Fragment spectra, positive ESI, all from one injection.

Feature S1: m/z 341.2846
Major [> 50 %]	81.070 [C6H9+] 95.086 [C7H11+] 111.081 [C7H11O+] 163.075 323.274 [C24H35+ (H2O lost)] 341.285 [C24H37O+ (precursor)]
Moderate [15–50 %]	83.086 [C6H11+] 107.086 [C8H11+] 109.065 [C7H9O+] 109.102 [C8H13+] 121.102 [C9H13+] 135.117 [C10H15+] 202.085 307.228
ID: The ion is C24H37O+. Class: Steroids and steroid derivatives. (p = 0.97). Elutes at 5.8 min.

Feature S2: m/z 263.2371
Major [> 50 %]	81.070 [C6H9+] 95.086 [C7H11+] 245.227 [C18H29+ (H2O lost)] 263.237 [C18H31O+ (precursor)]
Moderate [15–50 %]	67.055 [C5H7+] 109.101 [C8H13+] 119.086 [C9H11+] 121.102 [C9H13+] 133.102 [C10H13+] 147.117 [C11H15+] 161.133 [C12H17+]
Minor [≤ 15 %]	57.070 [C4H9+] 91.054 [C7H7+] 123.117 [C9H15+]
ID: The ion is C18H31O+. Class: Fatty Acyls. (p = 1.00). Elutes at 5.8 min.

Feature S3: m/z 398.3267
Major [> 50 %]	72.081 [C4H10N+] 118.086 [C5H12NO2+]
Moderate [15–50 %]	86.097 [C5H12N+] 352.321 [C22H42NO2+ (CH2O2 lost)]
Minor [≤ 15 %]	57.070 [C4H9+] 69.070 [C5H9+] 71.086 [C5H11+] 81.070 [C6H9+] 83.086 [C6H11+] 91.890 132.102 [C6H14NO2+] 189.006 215.059 353.324
ID: The ion is C23H44NO4+. Class: Carboxylic acids and derivatives. (p = 1.00). Elutes at 5.9 min.

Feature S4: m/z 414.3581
Major [> 50 %]	86.097 [C5H12N+] 132.102 [C6H14NO2+]
Moderate [15–50 %]	346.241
Minor [≤ 15 %]	87.100 119.086 133.106 345.238 350.343 [C23H44NO+ (CH2O2 + H2O lost)] 396.347 [C24H46NO3+ (H2O lost)] 397.352
ID: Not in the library, but it fragments like 3-hydroxyhexadecanoyl leucine (CCCCCCCCCCCCCC(O)CC(=O)NC(CC(C)C)C(=O)O) offset by +28.0313 = +C2H4. That gives C24H47NO4 ([M+H]+). Probably C2H4 more (chain two carbons longer, or two methyls); the site is not known. The link is tentative. Elutes at 6.0 min.

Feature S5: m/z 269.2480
Major [> 50 %]	57.070 [C4H9+] 69.070 [C5H9+] 81.070 [C6H9+] 83.086 [C6H11+] 95.086 [C7H11+] 97.101 [C7H13+] 121.101 [C9H13+] 135.117 [C10H15+] 149.133 219.211 [C16H27+ (CH6O2 lost)] 237.221 [C16H29O+ (CH4O lost)]
Moderate [15–50 %]	55.055 [C4H7+] 107.086 [C8H11+] 109.101 [C8H13+]
ID: The ion is C17H33O2+. Class: Fatty Acyls. (p = 1.00). Elutes at 6.1 min.
Structure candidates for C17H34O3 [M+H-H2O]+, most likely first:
  7% methyl 7-hydroxyhexadecanoate, CCCCCCCCCC(O)CCCCCC(=O)OC
  7% methyl 10-hydroxyhexadecanoate, CCCCCCC(O)CCCCCCCCC(=O)OC
  6% methyl 8-hydroxyhexadecanoate, CCCCCCCCC(O)CCCCCCC(=O)OC
  5% methyl 6-hydroxyhexadecanoate, CCCCCCCCCCC(O)CCCCC(=O)OC
  3% methyl 9-hydroxyhexadecanoate, CCCCCCCC(O)CCCCCCCC(=O)OC
  72% none of these

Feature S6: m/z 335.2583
Major [> 50 %]	179.143 [C12H19O+] 335.258 [C21H35O3+ (precursor)]
Moderate [15–50 %]	90.977 123.081 [C8H11O+] 151.097
Minor [≤ 15 %]	80.948 89.060 95.086 [C7H11+] 109.065 [C7H9O+] 119.086 [C9H11+] 121.101 [C9H13+] 158.964 180.147 303.233 [C20H31O2+ (CH4O lost)]
ID: The ion is C21H35O3+. (p = 0.99). Elutes at 6.3 min.
Structure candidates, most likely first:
  15% methyl 9-(3,4-dimethyl-5-pentylfuran-2-yl)non-8-enoate, CCCCCc1oc(C=CCCCCCCC(=O)OC)c(C)c1C as [M+H]+
  4% CCCCCc1oc(C(O)CCCCCCCC(=O)OC)c(C)c1C as [M+H-H2O]+
  81% none of these

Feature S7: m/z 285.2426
Major [> 50 %]	85.101 [C6H13+] 95.086 [C7H11+] 97.101 [C7H13+] 113.096 [C7H13O+] 271.227 [C16H31O3+ (CH2 lost)]
Moderate [15–50 %]	57.070 [C4H9+] 69.070 [C5H9+] 80.948 81.070 [C6H9+] 83.086 [C6H11+] 107.086 [C8H11+] 109.101 [C8H13+] 217.195 [C16H25+ (CH8O3 lost)] 235.206 [C16H27O+ (CH6O2 lost)]
ID: Likely formula C17H32O3 ([M+H]+, ion C17H33O3+). (p = 0.88). Elutes at 6.3 min.
Structure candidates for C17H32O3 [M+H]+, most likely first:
  10% methyl 12-oxohexadecanoate, CCCCC(=O)CCCCCCCCCCC(=O)OC
  3% methyl 11-oxohexadecanoate, CCCCCC(=O)CCCCCCCCCC(=O)OC
  87% none of these

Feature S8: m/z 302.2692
Major [> 50 %]	271.227 [C16H31O3+ (CH5N lost)]
Moderate [15–50 %]	69.070 [C5H9+] 85.101 [C6H13+] 95.086 [C7H11+] 97.101 [C7H13+] 113.096 [C7H13O+] 217.195 [C16H25+ (CH11NO3 lost)] 272.230
Minor [≤ 15 %]	81.070 [C6H9+] 83.086 [C6H11+] 109.101 [C8H13+] 111.117 [C8H15+] 235.206 [C16H27O+ (CH9NO2 lost)] 253.216 [C16H29O2+ (CH7NO lost)]
ID: The ion is C17H36NO3+. (p = 1.00). Elutes at 6.3 min.

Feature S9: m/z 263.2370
Major [> 50 %]	81.070 [C6H9+] 95.086 [C7H11+] 245.226 [C18H29+ (H2O lost)] 263.237 [C18H31O+ (precursor)]
Moderate [15–50 %]	67.055 [C5H7+] 107.086 [C8H11+] 109.101 [C8H13+] 121.102 [C9H13+] 123.117 [C9H15+] 128.954 133.102 [C10H13+] 135.117 [C10H15+] 147.117 [C11H15+] 149.133 [C11H17+]
ID: The ion is C18H31O+. Class: Fatty Acyls. (p = 1.00). Elutes at 6.4 min.

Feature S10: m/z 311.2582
Major [> 50 %]	81.070 [C6H9+] 95.086 [C7H11+] 109.101 [C8H13+] 261.222 [C18H29O+ (CH6O2 lost)] 279.232 [C18H31O2+ (CH4O lost)]
Moderate [15–50 %]	67.055 [C5H7+] 69.070 [C5H9+] 71.086 [C5H11+] 90.977 93.070 [C7H9+] 99.081 [C6H11O+] 121.101 [C9H13+] 123.117 [C9H15+] 184.889
ID: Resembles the [M+H-H2O]+ spectrum of FA 18:1;O methyl ester (m/z 295.2632); the precursor differs by +O. Ion formula C19H35O3+. Treat the relationship as a lead only. Elutes at 6.5 min.

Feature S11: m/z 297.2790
Major [> 50 %]	57.070 [C4H9+] 69.070 [C5H9+] 81.070 [C6H9+] 83.086 [C6H11+] 95.086 [C7H11+] 97.101 [C7H13+] 121.101 [C9H13+] 135.117 [C10H15+] 149.133 [C11H17+] 247.242 [C18H31+ (CH6O2 lost)] 265.253 [C18H33O+ (CH4O lost)]
Moderate [15–50 %]	71.086 [C5H11+] 107.086 [C8H11+] 109.101 [C8H13+]
ID: The ion is C19H37O2+. Class: Fatty Acyls. (p = 1.00). Elutes at 6.7 min.

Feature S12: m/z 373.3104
Major [> 50 %]	81.070 [C6H9+] 95.086 [C7H11+] 109.101 [C8H13+] 135.117 [C10H15+] 149.133 [C11H17+] 373.310 [C25H41O2+ (precursor)]
Moderate [15–50 %]	90.977 107.086 [C8H11+] 121.102 [C9H13+] 151.112 163.148 [C12H19+] 177.128 [C12H17O+] 177.164 [C13H21+] 209.154 [C13H21O2+]
ID: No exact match. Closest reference: Lithocholic acid, CC(CCC(=O)O)C1CCC2C3CCC4CC(O)CCC4(C)C3CCC12C ([M+H-H2O]+ 359.2945), shifted by +14.0157 (+CH2). That gives C25H41O2+. Most simply one more CH2 (methylated form or homolog), position undetermined. The link is tentative. Elutes at 6.7 min.

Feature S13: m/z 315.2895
Major [> 50 %]	57.070 [C4H9+] 69.070 [C5H9+] 81.070 [C6H9+] 83.086 [C6H11+] 95.086 [C7H11+] 97.101 [C7H13+] 107.086 [C8H11+] 121.101 [C9H13+] 135.117 [C10H15+] 247.242 [C18H31+ (CH8O3 lost)] 265.253 [C18H33O+ (CH6O2 lost)]
Moderate [15–50 %]	109.101 [C8H13+] 111.117 [C8H15+] 149.133 [C11H17+]
ID: Likely formula C19H38O3 ([M+H]+, ion C19H39O3+). Class: Fatty Acyls. (p = 0.95). Elutes at 6.7 min.

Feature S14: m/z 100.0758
Major [> 50 %]	100.076 [C5H10NO+ (precursor)]
Minor [≤ 15 %]	55.055 [C4H7+ (CH3NO lost)] 56.050 [C3H6N+ (C2H4O lost)] 56.965 57.070 [C4H9+ (HNCO lost)] 59.061 60.045 [C2H6NO+ (C3H4 lost)] 72.081 [C4H10N+ (CO lost)] 79.018 82.065 [C5H8N+ (H2O lost)] 83.049 [C5H7O+ (NH3 lost)] 88.004 89.002 97.010
ID: The ion is C5H10NO+. (p = 1.00). Elutes at 9.3 min.

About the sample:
Source: Homo sapiens
Acquired on: Q Exactive
Study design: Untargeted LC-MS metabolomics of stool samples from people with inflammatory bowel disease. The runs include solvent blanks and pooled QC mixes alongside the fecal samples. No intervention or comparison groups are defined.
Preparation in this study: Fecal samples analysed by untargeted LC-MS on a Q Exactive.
Material: feces
Clinical group: inflammatory bowel disease
Study: IBD Stool Samples Metabolomics
